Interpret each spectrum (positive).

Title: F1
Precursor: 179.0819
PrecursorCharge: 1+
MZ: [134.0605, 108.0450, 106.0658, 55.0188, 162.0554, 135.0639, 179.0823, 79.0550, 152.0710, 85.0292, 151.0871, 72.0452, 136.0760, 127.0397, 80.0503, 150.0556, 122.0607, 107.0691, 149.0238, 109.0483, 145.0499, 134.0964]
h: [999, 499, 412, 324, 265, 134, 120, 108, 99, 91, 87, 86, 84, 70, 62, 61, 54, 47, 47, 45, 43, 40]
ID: Composition C9H11N2O2+; not identified further. (p = 0.99). It comes off at 228 s.
Annotated peaks: 55.0188 C3H3O+ (C6H8N2O lost); 72.0452 C3H6NO+ (C6H5NO lost); 79.0550 C6H7+ (C3H4N2O2 lost); 80.0503 C5H6N+ (C4H5NO2 lost); 85.0292 C4H5O2+ (C5H6N2 lost); 106.0658 C7H8N+ (C2H3NO2 lost); 108.0450 C6H6NO+ (C3H5NO lost); 122.0607 C7H8NO+ (C2H3NO lost); 134.0605 C8H8NO+ (CH3NO lost); 136.0760 C8H10NO+ (HNCO lost); 150.0556 C8H8NO2+ (CH3N lost); 151.0871 C8H11N2O+ (CO lost); 152.0710 C8H10NO2+ (HCN lost); 162.0554 C9H8NO2+ (NH3 lost); 179.0823 C9H11N2O2+ (precursor)

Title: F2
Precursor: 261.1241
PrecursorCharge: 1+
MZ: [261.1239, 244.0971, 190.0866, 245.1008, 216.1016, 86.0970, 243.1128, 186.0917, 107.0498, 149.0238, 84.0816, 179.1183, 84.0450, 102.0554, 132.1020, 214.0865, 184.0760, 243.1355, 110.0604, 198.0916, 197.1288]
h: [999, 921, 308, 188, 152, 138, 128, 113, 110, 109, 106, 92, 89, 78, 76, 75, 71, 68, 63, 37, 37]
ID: Composition C14H17N2O3+; not identified further. (p = 0.98). It comes off at 228 s.
Annotated peaks: 84.0450 C4H6NO+ (C10H11NO2 lost); 84.0816 C5H10N+ (C9H7NO3 lost); 86.0970 C5H12N+ (C9H5NO3 lost); 102.0554 C4H8NO2+ (C10H9NO lost); 107.0498 C7H7O+ (C7H10N2O2 lost); 110.0604 C6H8NO+ (C8H9NO2 lost); 149.0238 C8H5O3+ (C6H12N2 lost); 179.1183 C10H15N2O+ (C4H2O2 lost); 184.0760 C12H10NO+ (C2H7NO2 lost); 186.0917 C12H12NO+ (C2H5NO2 lost); 190.0866 C11H12NO2+ (C3H5NO lost); 198.0916 C13H12NO+ (CH5NO2 lost); 214.0865 C13H12NO2+ (CH5NO lost); 244.0971 C14H14NO3+ (NH3 lost); 261.1239 C14H17N2O3+ (precursor)

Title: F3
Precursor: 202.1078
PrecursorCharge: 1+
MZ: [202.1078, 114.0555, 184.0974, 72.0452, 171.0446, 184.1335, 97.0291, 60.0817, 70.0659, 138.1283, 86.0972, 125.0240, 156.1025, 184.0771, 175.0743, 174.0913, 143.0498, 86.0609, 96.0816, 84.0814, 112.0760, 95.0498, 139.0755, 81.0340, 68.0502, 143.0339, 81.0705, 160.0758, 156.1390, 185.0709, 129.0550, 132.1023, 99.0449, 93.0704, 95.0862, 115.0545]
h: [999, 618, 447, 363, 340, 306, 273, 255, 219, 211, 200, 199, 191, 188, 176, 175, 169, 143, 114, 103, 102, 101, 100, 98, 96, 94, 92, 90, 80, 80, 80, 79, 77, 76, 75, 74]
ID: Level 4: C9H16NO4+. It comes off at 229 s.
Annotated peaks: 60.0817 C3H10N+ (C6H6O4 lost); 68.0502 C4H6N+ (C5H10O4 lost); 70.0659 C4H8N+ (C5H8O4 lost); 72.0452 C3H6NO+ (C6H10O3 lost); 81.0340 C5H5O+ (C4H11NO3 lost); 81.0705 C6H9+ (C3H7NO4 lost); 84.0814 C5H10N+ (C4H6O4 lost); 86.0609 C4H8NO+ (C5H8O3 lost); 86.0972 C5H12N+ (C4H4O4 lost); 93.0704 C7H9+ (C2H7NO4 lost); 95.0498 C6H7O+ (C3H9NO3 lost); 95.0862 C7H11+ (C2H5NO4 lost); 96.0816 C6H10N+ (C3H6O4 lost); 97.0291 C5H5O2+ (C4H11NO2 lost); 99.0449 C5H7O2+ (C4H9NO2 lost); 112.0760 C6H10NO+ (C3H6O3 lost); 114.0555 C5H8NO2+ (C4H8O2 lost); 125.0240 C6H5O3+ (C3H11NO lost); 129.0550 C6H9O3+ (C3H7NO lost); 132.1023 C6H14NO2+ (C3H2O2 lost); 139.0755 C8H11O2+ (CH5NO2 lost); 143.0339 C6H7O4+ (C3H9N lost); 156.1025 C8H14NO2+ (CH2O2 lost); 184.0974 C9H14NO3+ (H2O lost); 202.1078 C9H16NO4+ (precursor)

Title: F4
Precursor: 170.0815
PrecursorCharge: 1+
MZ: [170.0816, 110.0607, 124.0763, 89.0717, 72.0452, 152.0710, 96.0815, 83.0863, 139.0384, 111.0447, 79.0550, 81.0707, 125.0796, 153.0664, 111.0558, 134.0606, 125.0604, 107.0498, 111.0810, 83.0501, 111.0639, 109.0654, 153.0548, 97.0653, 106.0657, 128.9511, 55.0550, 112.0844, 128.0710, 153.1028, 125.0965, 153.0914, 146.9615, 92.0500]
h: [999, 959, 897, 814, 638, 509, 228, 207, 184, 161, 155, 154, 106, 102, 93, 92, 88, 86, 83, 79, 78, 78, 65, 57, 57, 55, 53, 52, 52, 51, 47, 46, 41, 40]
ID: Composition C8H12NO3+; not identified further. (p = 0.99). It comes off at 230 s.
Annotated peaks: 55.0550 C4H7+ (C4H5NO3 lost); 72.0452 C3H6NO+ (C5H6O2 lost); 79.0550 C6H7+ (C2H5NO3 lost); 81.0707 C6H9+ (C2H3NO3 lost); 83.0501 C5H7O+ (C3H5NO2 lost); 83.0863 C6H11+ (C2HNO3 lost); 92.0500 C6H6N+ (C2H6O3 lost); 96.0815 C6H10N+ (C2H2O3 lost); 97.0653 C6H9O+ (C2H3NO2 lost); 106.0657 C7H8N+ (CH2O2 + H2O lost); 107.0498 C7H7O+ (CH5NO2 lost); 109.0654 C7H9O+ (CH3NO2 lost); 110.0607 C6H8NO+ (C2H4O2 lost); 111.0447 C6H7O2+ (C2H5NO lost); 111.0810 C7H11O+ (CHNO2 lost); 124.0763 C7H10NO+ (CH2O2 lost); 125.0604 C7H9O2+ (CH3NO lost); 128.0710 C6H10NO2+ (C2H2O lost); 134.0606 C8H8NO+ (2 H2O lost); 152.0710 C8H10NO2+ (H2O lost); 153.0548 C8H9O3+ (NH3 lost); 170.0816 C8H12NO3+ (precursor)

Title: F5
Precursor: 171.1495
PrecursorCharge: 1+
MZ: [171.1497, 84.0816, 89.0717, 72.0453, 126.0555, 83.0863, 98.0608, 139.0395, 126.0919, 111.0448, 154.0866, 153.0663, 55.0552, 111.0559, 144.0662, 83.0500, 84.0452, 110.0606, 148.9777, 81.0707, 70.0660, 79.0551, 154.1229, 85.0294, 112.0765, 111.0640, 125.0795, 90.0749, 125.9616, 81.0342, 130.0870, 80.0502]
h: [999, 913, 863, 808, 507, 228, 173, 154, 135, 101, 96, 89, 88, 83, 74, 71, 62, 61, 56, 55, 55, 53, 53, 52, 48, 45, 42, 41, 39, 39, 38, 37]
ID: Ion C9H19N2O+, likely [M+H]+ of C9H18N2O; structure open. (p = 0.91). It comes off at 233 s.
Chance of each structure for C9H18N2O [M+H]+: 3-Cyclohexyl-1,1-dimethylurea, CN(C)C(=O)NC1CCCCC1 (0.19); not listed (0.81)
Annotated peaks: 55.0552 C4H7+ (C5H12N2O lost); 70.0660 C4H8N+ (C5H11NO lost); 72.0453 C3H6NO+ (C6H13N lost); 79.0551 C6H7+ (C3H12N2O lost); 80.0502 C5H6N+ (C4H13NO lost); 81.0342 C5H5O+ (C4H14N2 lost); 81.0707 C6H9+ (C3H10N2O lost); 83.0500 C5H7O+ (C4H12N2 lost); 83.0863 C6H11+ (C3H8N2O lost); 84.0452 C4H6NO+ (C5H13N lost); 84.0816 C5H10N+ (C4H9NO lost); 89.0717 C3H9N2O+ (C6H10 lost); 98.0608 C5H8NO+ (C4H11N lost); 112.0765 C6H10NO+ (C3H9N lost); 126.0919 C7H12NO+ (C2H7N lost); 154.1229 C9H16NO+ (NH3 lost); 171.1497 C9H19N2O+ (precursor)

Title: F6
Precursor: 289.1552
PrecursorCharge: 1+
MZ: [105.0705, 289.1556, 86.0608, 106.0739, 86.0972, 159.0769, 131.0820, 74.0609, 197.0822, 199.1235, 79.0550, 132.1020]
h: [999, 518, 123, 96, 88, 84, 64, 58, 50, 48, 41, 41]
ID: Composition C16H21N2O3+; not identified further. (p = 0.99). It comes off at 237 s.
Annotated peaks: 74.0609 C3H8NO+; 79.0550 C6H7+; 86.0608 C4H8NO+; 86.0972 C5H12N+; 105.0705 C8H9+ (C8H12N2O3 lost); 131.0820 C5H11N2O2+ (C11H10O lost); 132.1020 C6H14NO2+ (C10H7NO lost); 159.0769 C6H11N2O3+ (C10H10 lost); 199.1235 C13H15N2+ (C3H6O3 lost); 289.1556 C16H21N2O3+ (precursor)

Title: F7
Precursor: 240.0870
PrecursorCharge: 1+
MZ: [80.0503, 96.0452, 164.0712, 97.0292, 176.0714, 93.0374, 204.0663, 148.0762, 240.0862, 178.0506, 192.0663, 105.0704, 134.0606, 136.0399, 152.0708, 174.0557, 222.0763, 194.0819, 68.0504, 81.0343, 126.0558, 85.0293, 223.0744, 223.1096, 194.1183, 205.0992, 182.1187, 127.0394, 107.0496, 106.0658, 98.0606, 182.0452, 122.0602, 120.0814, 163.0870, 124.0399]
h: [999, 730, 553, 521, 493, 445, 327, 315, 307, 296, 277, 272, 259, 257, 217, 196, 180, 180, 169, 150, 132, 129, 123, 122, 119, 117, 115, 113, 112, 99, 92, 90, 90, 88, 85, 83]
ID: Composition C11H14NO5+; not identified further. (p = 1.00). It comes off at 237 s.
Chance of each structure for C11H15NO6 [M+H-H2O]+: O=Cc1cccn1C1OC(CO)C(O)C(O)C1O (in silico) (0.10); OCC1OC(O)C(N=Cc2ccco2)C(O)C1O (0.06); not listed (0.84)
Annotated peaks: 68.0504 C4H6N+ (C7H8O5 lost); 80.0503 C5H6N+ (C6H8O5 lost); 81.0343 C5H5O+ (C6H9NO4 lost); 85.0293 C4H5O2+ (C7H9NO3 lost); 96.0452 C5H6NO+ (C6H8O4 lost); 97.0292 C5H5O2+ (C6H9NO3 lost); 98.0606 C5H8NO+ (C6H6O4 lost); 105.0704 C8H9+ (C3H5NO5 lost); 106.0658 C7H8N+ (C4H6O5 lost); 107.0496 C7H7O+ (C4H7NO4 lost); 120.0814 C8H10N+ (C3H4O5 lost); 122.0602 C7H8NO+ (C4H6O4 lost); 124.0399 C6H6NO2+ (C5H8O3 lost); 126.0558 C6H8NO2+ (C5H6O3 lost); 127.0394 C6H7O3+ (C5H7NO2 lost); 134.0606 C8H8NO+ (C3H6O4 lost); 136.0399 C7H6NO2+ (C4H8O3 lost); 148.0762 C9H10NO+ (C2H4O4 lost); 152.0708 C8H10NO2+ (C3H4O3 lost); 164.0712 C9H10NO2+ (C2H4O3 lost); 174.0557 C10H8NO2+ (CH6O3 lost); 176.0714 C10H10NO2+ (CH2O2 + H2O lost); 178.0506 C9H8NO3+ (C2H6O2 lost); 182.0452 C8H8NO4+ (C3H6O lost); 192.0663 C10H10NO3+ (CH4O2 lost); 194.0819 C10H12NO3+ (CH2O2 lost); 204.0663 C11H10NO3+ (2 H2O lost); 222.0763 C11H12NO4+ (H2O lost); 240.0862 C11H14NO5+ (precursor)

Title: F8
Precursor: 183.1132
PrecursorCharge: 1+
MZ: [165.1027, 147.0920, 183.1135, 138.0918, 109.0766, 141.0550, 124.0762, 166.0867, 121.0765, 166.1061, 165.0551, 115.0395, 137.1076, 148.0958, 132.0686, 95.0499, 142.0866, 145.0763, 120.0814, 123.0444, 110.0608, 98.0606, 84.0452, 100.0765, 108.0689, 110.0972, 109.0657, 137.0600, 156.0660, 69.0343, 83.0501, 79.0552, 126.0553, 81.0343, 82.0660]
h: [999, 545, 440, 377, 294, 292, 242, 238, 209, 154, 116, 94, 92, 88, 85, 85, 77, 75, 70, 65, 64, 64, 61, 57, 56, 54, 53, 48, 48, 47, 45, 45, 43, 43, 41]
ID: Composition C9H15N2O2+; not identified further. (p = 0.99). It comes off at 238 s.
Annotated peaks: 69.0343 C4H5O+ (C5H10N2O lost); 79.0552 C6H7+ (C3H8N2O2 lost); 81.0343 C5H5O+ (C4H10N2O lost); 82.0660 C5H8N+ (C4H7NO2 lost); 83.0501 C5H7O+ (C4H8N2O lost); 84.0452 C4H6NO+ (C5H9NO lost); 95.0499 C6H7O+ (C3H8N2O lost); 98.0606 C5H8NO+ (C4H7NO lost); 100.0765 C5H10NO+ (C4H5NO lost); 109.0657 C7H9O+ (C2H6N2O lost); 109.0766 C6H9N2+ (C3H6O2 lost); 110.0608 C6H8NO+ (C3H7NO lost); 110.0972 C7H12N+ (C2H3NO2 lost); 120.0814 C8H10N+ (CH5NO2 lost); 121.0765 C7H9N2+ (C2H6O2 lost); 123.0444 C7H7O2+ (C2H8N2 lost); 124.0762 C7H10NO+ (C2H5NO lost); 126.0553 C6H8NO2+ (C3H7N lost); 137.0600 C8H9O2+ (CH6N2 lost); 137.1076 C8H13N2+ (CH2O2 lost); 138.0918 C8H12NO+ (CH3NO lost); 142.0866 C7H12NO2+ (C2H3N lost); 147.0920 C9H11N2+ (2 H2O lost); 165.1027 C9H13N2O+ (H2O lost); 166.0867 C9H12NO2+ (NH3 lost); 183.1135 C9H15N2O2+ (precursor)

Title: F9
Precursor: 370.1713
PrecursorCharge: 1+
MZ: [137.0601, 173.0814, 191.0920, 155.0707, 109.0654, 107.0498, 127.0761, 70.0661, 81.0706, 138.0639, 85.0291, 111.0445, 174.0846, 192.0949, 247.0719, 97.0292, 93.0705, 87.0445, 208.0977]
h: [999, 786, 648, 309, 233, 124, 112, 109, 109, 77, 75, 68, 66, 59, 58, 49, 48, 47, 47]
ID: Ion C14H28NO10+, likely [M+NH4]+ of C14H24O10; structure open. (p = 0.99). It comes off at 239 s.
Annotated peaks: 81.0706 C6H9+; 85.0291 C4H5O2+; 87.0445 C4H7O2+; 93.0705 C7H9+; 97.0292 C5H5O2+; 107.0498 C7H7O+; 109.0654 C7H9O+; 111.0445 C6H7O2+; 127.0761 C7H11O2+; 137.0601 C8H9O2+; 155.0707 C8H11O3+; 173.0814 C8H13O4+ (C6H15NO6 lost); 191.0920 C8H15O5+ (C6H13NO5 lost); 208.0977 C11H14NO3+ (C3H14O7 lost)

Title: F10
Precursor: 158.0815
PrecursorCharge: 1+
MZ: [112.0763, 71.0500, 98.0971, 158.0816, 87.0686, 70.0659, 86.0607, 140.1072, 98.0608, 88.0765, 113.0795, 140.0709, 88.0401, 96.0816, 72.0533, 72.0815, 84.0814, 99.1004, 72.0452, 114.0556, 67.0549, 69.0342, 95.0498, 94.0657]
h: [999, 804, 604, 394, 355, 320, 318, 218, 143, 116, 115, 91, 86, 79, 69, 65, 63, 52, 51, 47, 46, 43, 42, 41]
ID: Ion C7H12NO3+, likely [M+H]+ of C7H11NO3; structure open. (p = 0.78). It comes off at 242 s.
Annotated peaks: 67.0549 C5H7+ (C2H5NO3 lost); 69.0342 C4H5O+ (C3H7NO2 lost); 70.0659 C4H8N+ (C3H4O3 lost); 71.0500 C4H7O+ (C3H5NO2 lost); 72.0452 C3H6NO+ (C4H6O2 lost); 72.0815 C4H10N+ (C3H2O3 lost); 84.0814 C5H10N+ (C2H2O3 lost); 86.0607 C4H8NO+ (C3H4O2 lost); 88.0401 C3H6NO2+ (C4H6O lost); 88.0765 C4H10NO+ (C3H2O2 lost); 94.0657 C6H8N+ (CH2O2 + H2O lost); 95.0498 C6H7O+ (CH5NO2 lost); 96.0816 C6H10N+ (CH2O3 lost); 98.0608 C5H8NO+ (C2H4O2 lost); 112.0763 C6H10NO+ (CH2O2 lost); 114.0556 C5H8NO2+ (C2H4O lost); 140.0709 C7H10NO2+ (H2O lost); 158.0816 C7H12NO3+ (precursor)

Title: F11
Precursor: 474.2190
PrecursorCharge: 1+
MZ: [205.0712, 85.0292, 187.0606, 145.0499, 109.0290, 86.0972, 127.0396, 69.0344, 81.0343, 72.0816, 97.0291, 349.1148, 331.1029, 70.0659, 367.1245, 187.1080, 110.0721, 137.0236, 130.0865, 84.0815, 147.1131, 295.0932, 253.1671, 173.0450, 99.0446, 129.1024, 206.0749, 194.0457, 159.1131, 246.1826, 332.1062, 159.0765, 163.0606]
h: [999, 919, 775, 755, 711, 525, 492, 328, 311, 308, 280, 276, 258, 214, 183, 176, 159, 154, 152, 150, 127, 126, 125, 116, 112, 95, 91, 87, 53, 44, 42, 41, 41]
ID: Composition C18H36NO13+; not identified further. Class: Organooxygen compounds. (p = 0.97). It comes off at 242 s.
Annotated peaks: 69.0344 C4H5O+; 81.0343 C5H5O+; 85.0292 C4H5O2+; 97.0291 C5H5O2+; 99.0446 C5H7O2+; 109.0290 C6H5O2+; 127.0396 C6H7O3+; 137.0236 C7H5O3+; 145.0499 C6H9O4+; 163.0606 C6H11O5+; 173.0450 C7H9O5+; 187.0606 C8H11O5+; 194.0457 C9H8NO4+; 205.0712 C8H13O6+

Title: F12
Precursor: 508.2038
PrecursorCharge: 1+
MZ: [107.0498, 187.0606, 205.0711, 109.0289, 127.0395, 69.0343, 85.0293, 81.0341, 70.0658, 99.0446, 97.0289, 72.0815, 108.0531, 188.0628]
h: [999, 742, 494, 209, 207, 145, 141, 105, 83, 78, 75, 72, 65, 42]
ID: Ion C21H34NO13+, likely [M+NH4]+ of C21H30O13; structure open. (p = 0.99). It comes off at 245 s.
Annotated peaks: 69.0343 C4H5O+; 81.0341 C5H5O+; 85.0293 C4H5O2+; 97.0289 C5H5O2+; 99.0446 C5H7O2+; 107.0498 C7H7O+; 109.0289 C6H5O2+; 127.0395 C6H7O3+; 187.0606 C8H11O5+; 205.0711 C8H13O6+

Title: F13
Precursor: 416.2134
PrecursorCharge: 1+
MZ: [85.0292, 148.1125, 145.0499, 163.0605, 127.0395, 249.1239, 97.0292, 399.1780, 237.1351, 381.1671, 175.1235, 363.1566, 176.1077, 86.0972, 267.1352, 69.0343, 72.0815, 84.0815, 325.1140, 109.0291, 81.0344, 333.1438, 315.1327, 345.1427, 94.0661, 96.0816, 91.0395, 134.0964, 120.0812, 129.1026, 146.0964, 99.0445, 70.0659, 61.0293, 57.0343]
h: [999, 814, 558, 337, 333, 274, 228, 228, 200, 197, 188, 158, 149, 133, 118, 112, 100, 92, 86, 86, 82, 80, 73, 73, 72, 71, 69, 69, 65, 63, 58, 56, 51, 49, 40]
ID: Composition C16H34NO11+; not identified further. (p = 0.99). It comes off at 246 s.
Annotated peaks: 57.0343 C3H5O+; 61.0293 C2H5O2+; 69.0343 C4H5O+; 81.0344 C5H5O+; 85.0292 C4H5O2+; 91.0395 C3H7O3+; 97.0292 C5H5O2+; 99.0445 C5H7O2+; 109.0291 C6H5O2+; 127.0395 C6H7O3+; 145.0499 C6H9O4+; 163.0605 C6H11O5+; 176.1077 C11H14NO+; 237.1351 C10H21O6+ (C6H13NO5 lost)

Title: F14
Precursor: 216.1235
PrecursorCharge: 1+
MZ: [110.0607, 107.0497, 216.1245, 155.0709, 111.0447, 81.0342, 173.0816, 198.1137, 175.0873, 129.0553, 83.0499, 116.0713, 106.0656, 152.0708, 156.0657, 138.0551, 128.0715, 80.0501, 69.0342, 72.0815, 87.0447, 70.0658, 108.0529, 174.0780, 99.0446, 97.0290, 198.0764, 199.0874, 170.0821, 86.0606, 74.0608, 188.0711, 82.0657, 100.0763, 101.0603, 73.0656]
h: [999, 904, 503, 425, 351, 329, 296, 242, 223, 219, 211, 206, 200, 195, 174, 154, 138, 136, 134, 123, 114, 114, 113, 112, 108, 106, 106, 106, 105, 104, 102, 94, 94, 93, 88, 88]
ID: Composition C10H18NO4+; not identified further. (p = 0.99). It comes off at 246 s.
Annotated peaks: 69.0342 C4H5O+ (C6H13NO3 lost); 70.0658 C4H8N+ (C6H10O4 lost); 72.0815 C4H10N+ (C6H8O4 lost); 73.0656 C4H9O+ (C6H9NO3 lost); 74.0608 C3H8NO+ (C7H10O3 lost); 80.0501 C5H6N+ (C5H12O4 lost); 81.0342 C5H5O+ (C5H13NO3 lost); 82.0657 C5H8N+ (C5H10O4 lost); 83.0499 C5H7O+ (C5H11NO3 lost); 86.0606 C4H8NO+ (C6H10O3 lost); 87.0447 C4H7O2+ (C6H11NO2 lost); 97.0290 C5H5O2+ (C5H13NO2 lost); 99.0446 C5H7O2+ (C5H11NO2 lost); 100.0763 C5H10NO+ (C5H8O3 lost); 101.0603 C5H9O2+ (C5H9NO2 lost); 106.0656 C7H8N+ (C3H10O4 lost); 107.0497 C7H7O+ (C3H11NO3 lost); 110.0607 C6H8NO+ (C4H10O3 lost); 111.0447 C6H7O2+ (C4H11NO2 lost); 116.0713 C5H10NO2+ (C5H8O2 lost); 128.0715 C6H10NO2+ (C4H8O2 lost); 129.0553 C6H9O3+ (C4H9NO lost); 138.0551 C7H8NO2+ (C3H10O2 lost); 152.0708 C8H10NO2+ (C2H8O2 lost); 155.0709 C8H11O3+ (C2H7NO lost); 156.0657 C7H10NO3+ (C3H8O lost); 170.0821 C8H12NO3+ (C2H6O lost); 173.0816 C8H13O4+ (C2H5N lost); 198.1137 C10H16NO3+ (H2O lost); 216.1245 C10H18NO4+ (precursor)

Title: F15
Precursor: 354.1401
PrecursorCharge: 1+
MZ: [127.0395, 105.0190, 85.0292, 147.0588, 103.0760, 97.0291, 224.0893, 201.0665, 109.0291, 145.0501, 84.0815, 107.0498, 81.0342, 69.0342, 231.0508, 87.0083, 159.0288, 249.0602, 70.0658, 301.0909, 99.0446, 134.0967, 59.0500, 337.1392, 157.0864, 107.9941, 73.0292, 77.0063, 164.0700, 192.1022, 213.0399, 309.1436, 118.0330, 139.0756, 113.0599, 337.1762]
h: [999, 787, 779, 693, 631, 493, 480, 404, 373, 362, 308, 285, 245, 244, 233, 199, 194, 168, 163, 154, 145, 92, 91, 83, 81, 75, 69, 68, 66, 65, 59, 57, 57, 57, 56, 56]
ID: Composition C13H24NO10+; not identified further. (p = 0.97). It comes off at 249 s.
Annotated peaks: 59.0500 C3H7O+; 69.0342 C4H5O+; 73.0292 C3H5O2+; 81.0342 C5H5O+; 85.0292 C4H5O2+; 87.0083 C3H3O3+; 97.0291 C5H5O2+; 99.0446 C5H7O2+; 103.0760 C5H11O2+; 105.0190 C3H5O4+; 107.0498 C7H7O+; 109.0291 C6H5O2+; 113.0599 C6H9O2+; 127.0395 C6H7O3+; 139.0756 C8H11O2+; 145.0501 C6H9O4+; 157.0864 C8H13O3+ (C5H11NO7 lost); 159.0288 C6H7O5+ (C7H17NO5 lost); 192.1022 C11H14NO2+ (C2H10O8 lost)

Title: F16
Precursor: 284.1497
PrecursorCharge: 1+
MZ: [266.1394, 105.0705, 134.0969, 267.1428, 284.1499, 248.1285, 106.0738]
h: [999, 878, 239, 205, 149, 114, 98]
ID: Ion C14H22NO5+, likely [M+H]+ of C14H21NO5; structure open. (p = 1.00). It comes off at 250 s.
Chance of each structure for C14H21NO5 [M+H]+: 3,4,5,6-tetrahydroxy-2-(2-phenylethylamino)hexanal, O=CC(NCCc1ccccc1)C(O)C(O)C(O)CO (0.14); OCC1OC(O)(CNCCc2ccccc2)C(O)C1O (in silico) (0.05); OC1COC(O)(CNCCc2ccccc2)C(O)C1O (in silico) (0.05); OCC1(O)OC(CNCCc2ccccc2)C(O)C1O (0.03); not listed (0.73)
Annotated peaks: 105.0705 C8H9+ (C6H13NO5 lost); 134.0969 C9H12N+ (C5H10O5 lost); 248.1285 C14H18NO3+ (2 H2O lost); 266.1394 C14H20NO4+ (H2O lost); 284.1499 C14H22NO5+ (precursor)

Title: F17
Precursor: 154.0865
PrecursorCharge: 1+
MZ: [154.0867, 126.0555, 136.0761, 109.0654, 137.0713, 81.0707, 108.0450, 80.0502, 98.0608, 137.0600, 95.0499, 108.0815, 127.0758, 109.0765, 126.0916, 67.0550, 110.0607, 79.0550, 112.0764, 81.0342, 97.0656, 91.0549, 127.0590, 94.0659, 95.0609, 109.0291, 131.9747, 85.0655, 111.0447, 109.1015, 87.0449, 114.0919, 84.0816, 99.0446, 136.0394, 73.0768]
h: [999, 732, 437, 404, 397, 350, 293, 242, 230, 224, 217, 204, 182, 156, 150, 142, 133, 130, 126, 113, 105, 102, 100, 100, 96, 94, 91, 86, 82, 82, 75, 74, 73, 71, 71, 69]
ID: Composition C8H12NO2+; not identified further. (p = 0.98). It comes off at 252 s.
Annotated peaks: 67.0550 C5H7+ (C3H5NO2 lost); 79.0550 C6H7+ (C2H5NO2 lost); 80.0502 C5H6N+ (C3H6O2 lost); 81.0342 C5H5O+ (C3H7NO lost); 81.0707 C6H9+ (C2H3NO2 lost); 84.0816 C5H10N+ (C3H2O2 lost); 85.0655 C5H9O+ (C3H3NO lost); 87.0449 C4H7O2+ (C4H5N lost); 91.0549 C7H7+ (CH5NO2 lost); 94.0659 C6H8N+ (C2H4O2 lost); 95.0499 C6H7O+ (C2H5NO lost); 97.0656 C6H9O+ (C2H3NO lost); 98.0608 C5H8NO+ (C3H4O lost); 99.0446 C5H7O2+ (C3H5N lost); 108.0450 C6H6NO+ (C2H6O lost); 108.0815 C7H10N+ (CH2O2 lost); 109.0291 C6H5O2+ (C2H7N lost); 109.0654 C7H9O+ (CH3NO lost); 110.0607 C6H8NO+ (C2H4O lost); 111.0447 C6H7O2+ (C2H5N lost); 112.0764 C6H10NO+ (C2H2O lost); 126.0555 C6H8NO2+ (C2H4 lost); 126.0916 C7H12NO+ (CO lost); 127.0758 C7H11O2+ (HCN lost); 136.0761 C8H10NO+ (H2O lost); 137.0600 C8H9O2+ (NH3 lost); 154.0867 C8H12NO2+ (precursor)

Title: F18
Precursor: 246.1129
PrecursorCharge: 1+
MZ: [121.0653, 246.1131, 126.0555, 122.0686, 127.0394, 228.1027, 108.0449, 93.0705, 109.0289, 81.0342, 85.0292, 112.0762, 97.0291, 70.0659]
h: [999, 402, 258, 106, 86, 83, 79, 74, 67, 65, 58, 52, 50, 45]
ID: Composition C14H16NO3+; not identified further. (p = 1.00). It comes off at 259 s.
Annotated peaks: 70.0659 C4H8N+ (C10H8O3 lost); 81.0342 C5H5O+ (C9H11NO2 lost); 85.0292 C4H5O2+ (C10H11NO lost); 93.0705 C7H9+ (C7H7NO3 lost); 97.0291 C5H5O2+ (C9H11NO lost); 108.0449 C6H6NO+ (C8H10O2 lost); 109.0289 C6H5O2+ (C8H11NO lost); 112.0762 C6H10NO+ (C8H6O2 lost); 121.0653 C8H9O+ (C6H7NO2 lost); 126.0555 C6H8NO2+ (C8H8O lost); 127.0394 C6H7O3+ (C8H9N lost); 228.1027 C14H14NO2+ (H2O lost); 246.1131 C14H16NO3+ (precursor)

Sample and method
Organism or sample type: Cyrtopodium glutiniferum
Instrument: Q Exactive Plus
Preparation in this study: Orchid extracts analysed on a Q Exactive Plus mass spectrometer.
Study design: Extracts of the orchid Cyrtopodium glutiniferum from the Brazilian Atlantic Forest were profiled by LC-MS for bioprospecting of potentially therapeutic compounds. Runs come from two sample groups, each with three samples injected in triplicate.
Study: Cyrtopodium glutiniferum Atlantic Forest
